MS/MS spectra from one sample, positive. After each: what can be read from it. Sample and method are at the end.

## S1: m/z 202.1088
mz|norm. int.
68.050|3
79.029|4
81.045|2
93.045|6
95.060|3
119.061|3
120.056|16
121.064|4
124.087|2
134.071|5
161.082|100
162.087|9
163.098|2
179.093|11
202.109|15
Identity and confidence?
Composition C10H12N5+; not identified further. Elutes at 7.7 min.

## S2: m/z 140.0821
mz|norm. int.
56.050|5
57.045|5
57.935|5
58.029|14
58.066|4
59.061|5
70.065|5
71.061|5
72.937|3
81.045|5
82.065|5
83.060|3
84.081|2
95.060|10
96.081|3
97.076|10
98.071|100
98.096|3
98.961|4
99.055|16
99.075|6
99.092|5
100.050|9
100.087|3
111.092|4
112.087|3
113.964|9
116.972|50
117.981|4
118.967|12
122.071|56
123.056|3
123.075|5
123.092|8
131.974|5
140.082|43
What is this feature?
Main product ions: 122.071 C6H8N3+, 99.055 C4H7N2O+, 98.071 C4H8N3+. Ion C6H10N3O+, likely [M+H]+ of C6H9N3O; structure open. Likely class: Organonitrogen compounds. Elutes at 7.7 min.
Chance of each structure: N-(1-methylpyrazol-4-yl)acetamide, CC(=O)Nc1cnn(C)c1 as [M+H]+ (0.07) | N-(3-methyl-1H-imidazol-3-ium-5-yl)acetamide, CC(=O)Nc1c[n+](C)c[nH]1 as [M+H]+ (0.04) | other (0.89)

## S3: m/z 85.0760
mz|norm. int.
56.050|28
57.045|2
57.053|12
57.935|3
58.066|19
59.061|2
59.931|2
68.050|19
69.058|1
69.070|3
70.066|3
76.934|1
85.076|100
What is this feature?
Fragment formulas: 68.050 C4H6N+, 59.061 C2H7N2+, 58.066 C3H8N+, 57.045 C2H5N2+, 56.050 C3H6N+. Composition C4H9N2+; not identified further. Elutes at 7.8 min.

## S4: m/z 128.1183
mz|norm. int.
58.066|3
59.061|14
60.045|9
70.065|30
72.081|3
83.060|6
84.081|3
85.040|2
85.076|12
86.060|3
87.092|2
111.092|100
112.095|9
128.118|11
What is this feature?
Composition C6H14N3+; not identified further. Elutes at 7.7 min.
Chance of each structure for C6H13N3 [M+H]+: 2-(2-methyl-4,5-dihydroimidazol-1-yl)ethanamine, CC1=NCCN1CCN (0.10) | other (0.90)

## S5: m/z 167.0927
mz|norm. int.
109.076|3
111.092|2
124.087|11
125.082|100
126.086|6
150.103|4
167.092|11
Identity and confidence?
Ion C7H11N4O+, likely [M+H]+ of C7H10N4O; structure open. Elutes at 7.7 min.
Chance of each structure for C7H10N4O [M+H]+: CC(=O)Nc1nc(C)nc(C)n1 (in silico) (0.06) | CC(=O)Nc1nnc(C)c(C)n1 (in silico) (0.05) | N-[6-(methylamino)pyrimidin-4-yl]acetamide, CNc1cc(NC(C)=O)ncn1 (0.04) | other (0.85)

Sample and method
Sample origin: Mus musculus
Acquired on: Q-Exactive
Preparation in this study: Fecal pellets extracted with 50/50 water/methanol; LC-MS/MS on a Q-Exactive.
Treatment: room air control
Extract: 50/50 water/methanol
Dose: 8 weeks
Cage: 3
Setting: On counter
Medium: high-fat diet
Time: collection 3
Genotype: LDLR knockout
Material: feces
Latitude and longitude as deposited: 32.84 N, 117.26 W
Title: Mouse Fecal Metabolites
Accession: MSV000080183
